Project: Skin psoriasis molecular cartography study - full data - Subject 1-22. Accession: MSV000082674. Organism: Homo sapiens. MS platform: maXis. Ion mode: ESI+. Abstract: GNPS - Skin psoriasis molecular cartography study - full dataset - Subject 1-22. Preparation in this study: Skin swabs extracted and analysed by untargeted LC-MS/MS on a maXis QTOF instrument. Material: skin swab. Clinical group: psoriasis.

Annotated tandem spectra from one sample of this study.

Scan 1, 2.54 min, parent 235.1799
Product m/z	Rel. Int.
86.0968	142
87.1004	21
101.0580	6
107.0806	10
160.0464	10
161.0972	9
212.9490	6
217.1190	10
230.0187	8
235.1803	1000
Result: Ion C14H23N2O+, likely [M+H]+ of C14H22N2O; structure open. Confidence 0.97.
Peaks: m/z 235.1803 C14H23N2O+ precursor | m/z 86.0968 C5H12N+

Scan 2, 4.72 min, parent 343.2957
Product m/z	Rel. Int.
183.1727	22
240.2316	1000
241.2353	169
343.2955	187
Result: Composition C19H39N2O3+; not identified further. Class: Carboxylic acids and derivatives. Confidence 1.00.
Peaks: m/z 343.2955 C19H39N2O3+ precursor | m/z 240.2316 C15H30NO+

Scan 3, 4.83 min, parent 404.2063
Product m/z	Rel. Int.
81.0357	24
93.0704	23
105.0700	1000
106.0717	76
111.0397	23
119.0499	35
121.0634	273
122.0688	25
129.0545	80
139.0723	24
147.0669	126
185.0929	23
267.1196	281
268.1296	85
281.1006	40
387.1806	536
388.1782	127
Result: Ion C22H30NO6+, likely [M+NH4]+ of C22H26O6; structure open. Confidence 0.96.
Possible structures for C22H26O6 [M+NH4]+ (probability): Cc1ccc(C2OC3COC(c4ccc(C)cc4)OC3C(C(O)CO)O2)cc1 0.47 | Cc1cccc(C2OC3COC(c4cccc(C)c4)OC3C(C(O)CO)O2)c1 0.06 | Cc1ccccc1C1OC2COC(c3ccccc3C)OC2C(C(O)CO)O1 0.05 | Cc1ccc(C2OCC(C3OC(c4ccc(C)cc4)OC3C(O)CO)O2)cc1 0.04 | something else 0.38
Peaks: m/z 387.1806 C22H27O6+ (NH3 lost) | m/z 129.0545 C6H9O3+ | m/z 105.0700 C8H9+

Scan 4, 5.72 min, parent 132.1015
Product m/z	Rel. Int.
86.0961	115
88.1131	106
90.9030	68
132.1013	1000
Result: Ion C6H14NO2+, likely [M+H]+ of C6H13NO2; structure open. Class: Carboxylic acids and derivatives. Confidence 0.97.
Possible structures for C6H13NO2 [M+H]+ (probability): Leucine, CC(C)CC(N)C(=O)O 0.28 | Isoleucine, CCC(C)C(N)C(=O)O 0.03 | something else 0.69
Peaks: m/z 132.1013 C6H14NO2+ precursor | m/z 88.1131 C5H14N+ (CO2 lost) | m/z 86.0961 C5H12N+ (CH2O2 lost)

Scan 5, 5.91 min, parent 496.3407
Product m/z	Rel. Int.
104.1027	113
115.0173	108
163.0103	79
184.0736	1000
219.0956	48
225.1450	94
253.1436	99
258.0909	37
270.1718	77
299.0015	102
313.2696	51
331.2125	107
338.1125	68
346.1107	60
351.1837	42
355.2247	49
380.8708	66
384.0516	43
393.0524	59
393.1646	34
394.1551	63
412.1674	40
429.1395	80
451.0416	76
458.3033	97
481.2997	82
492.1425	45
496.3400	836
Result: Composition C24H51NO7P+; not identified further. Class: Glycerophospholipids. Confidence 0.99.
Peaks: m/z 496.3400 C24H51NO7P+ precursor | m/z 355.2247 C16H36O6P+ | m/z 270.1718 C14H24NO4+ | m/z 253.1436 C14H21O4+ | m/z 184.0736 C5H15NO4P+

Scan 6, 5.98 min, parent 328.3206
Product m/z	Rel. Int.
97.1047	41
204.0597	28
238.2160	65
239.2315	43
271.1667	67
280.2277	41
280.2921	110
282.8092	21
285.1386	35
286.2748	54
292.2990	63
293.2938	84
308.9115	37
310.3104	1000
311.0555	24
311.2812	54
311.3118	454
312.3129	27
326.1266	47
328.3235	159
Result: Composition C20H42NO2+; not identified further. Confidence 0.97.
Possible structures for C20H41NO2 [M+H]+ (probability): N,N-Dimethylsphingosine, CCCCCCCCCCCCCC=CC(O)C(CO)N(C)C 0.06 | 2-(methylamino)nonadec-4-ene-1,3-diol, CCCCCCCCCCCCCCC=CC(O)C(CO)NC 0.04 | something else 0.90
Peaks: m/z 328.3235 C20H42NO2+ precursor | m/z 310.3104 C20H40NO+ (H2O lost) | m/z 292.2990 C20H38N+ (2 H2O lost) | m/z 286.2748 C17H36NO2+ (C3H6 lost)

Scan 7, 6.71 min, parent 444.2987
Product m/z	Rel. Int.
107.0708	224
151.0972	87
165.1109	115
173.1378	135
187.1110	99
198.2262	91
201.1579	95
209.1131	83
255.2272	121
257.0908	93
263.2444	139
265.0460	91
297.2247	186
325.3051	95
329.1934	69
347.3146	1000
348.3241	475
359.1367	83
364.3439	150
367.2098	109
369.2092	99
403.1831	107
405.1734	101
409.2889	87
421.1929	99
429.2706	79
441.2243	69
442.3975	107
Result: Composition C20H46NO7S+; not identified further. This ion alone may not settle the call. Confidence 0.94.
Peaks: m/z 347.3146 C20H43O4+ (H3NO3S lost) | m/z 297.2247 C18H33OS+ | m/z 187.1110 C13H15O+ | m/z 165.1109 C7H17O4+ | m/z 151.0972 C6H15O4+ | m/z 107.0708 C4H11O3+

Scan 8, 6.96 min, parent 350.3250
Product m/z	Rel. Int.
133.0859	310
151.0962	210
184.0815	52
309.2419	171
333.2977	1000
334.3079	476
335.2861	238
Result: Ion C19H44NO4+, likely [M+NH4]+ of C19H40O4; structure open. Confidence 0.95.
Possible structures for C19H40O4 [M+NH4]+ (probability): 2-[2-(2-tridecoxyethoxy)ethoxy]ethanol, CCCCCCCCCCCCCOCCOCCOCCO 0.50 | 2-[2-[2-(11-methyldodecoxy)ethoxy]ethoxy]ethanol, CC(C)CCCCCCCCCCOCCOCCOCCO 0.08 | something else 0.42
Peaks: m/z 333.2977 C19H41O4+ (NH3 lost) | m/z 151.0962 C6H15O4+

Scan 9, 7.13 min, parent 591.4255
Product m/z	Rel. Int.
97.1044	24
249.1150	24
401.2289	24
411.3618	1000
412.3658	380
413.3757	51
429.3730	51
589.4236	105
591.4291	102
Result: Ion C35H59O7+, likely [M+H]+ of C35H58O7; structure open. Confidence 0.92.
Possible structures for C35H58O7 [M+H]+ (probability): CCC(CCC(C)C1CCC2C3C(=O)C=C4CC(OC5OC(CO)C(O)C(O)C5O)CCC4(C)C3CCC12C)C(C)C 0.47 | something else 0.53
Peaks: m/z 429.3730 C29H49O2+ | m/z 413.3757 C29H49O+ | m/z 411.3618 C29H47O+

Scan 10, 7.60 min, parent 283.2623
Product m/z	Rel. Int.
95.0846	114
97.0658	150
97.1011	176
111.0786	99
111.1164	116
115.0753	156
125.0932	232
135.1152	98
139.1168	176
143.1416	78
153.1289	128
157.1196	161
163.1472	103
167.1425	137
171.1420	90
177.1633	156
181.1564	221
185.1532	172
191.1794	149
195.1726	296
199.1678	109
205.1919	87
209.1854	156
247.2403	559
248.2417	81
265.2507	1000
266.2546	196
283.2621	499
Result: Composition C18H35O2+; not identified further. Confidence 1.00.
Peaks: m/z 283.2621 C18H35O2+ precursor | m/z 265.2507 C18H33O+ (H2O lost) | m/z 247.2403 C18H31+ (2 H2O lost) | m/z 199.1678 C12H23O2+ (C6H12 lost) | m/z 185.1532 C11H21O2+ (C7H14 lost) | m/z 167.1425 C11H19O+ | m/z 115.0753 C6H11O2+ | m/z 111.1164 C8H15+ | m/z 97.1011 C7H13+ | m/z 97.0658 C6H9O+ | m/z 95.0846 C7H11+

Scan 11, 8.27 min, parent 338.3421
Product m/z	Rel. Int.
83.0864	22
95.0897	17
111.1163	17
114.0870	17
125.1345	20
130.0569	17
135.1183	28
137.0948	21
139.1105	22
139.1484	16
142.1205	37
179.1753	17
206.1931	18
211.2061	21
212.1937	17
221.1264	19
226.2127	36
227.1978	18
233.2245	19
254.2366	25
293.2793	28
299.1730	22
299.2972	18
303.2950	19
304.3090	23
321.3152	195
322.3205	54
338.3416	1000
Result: Composition C22H44NO+; not identified further. Confidence 0.99.
Peaks: m/z 338.3416 C22H44NO+ precursor | m/z 321.3152 C22H41O+ (NH3 lost) | m/z 211.2061 C14H27O+ | m/z 139.1484 C10H19+ | m/z 139.1105 C9H15O+ | m/z 137.0948 C9H13O+ | m/z 111.1163 C8H15+ | m/z 83.0864 C6H11+
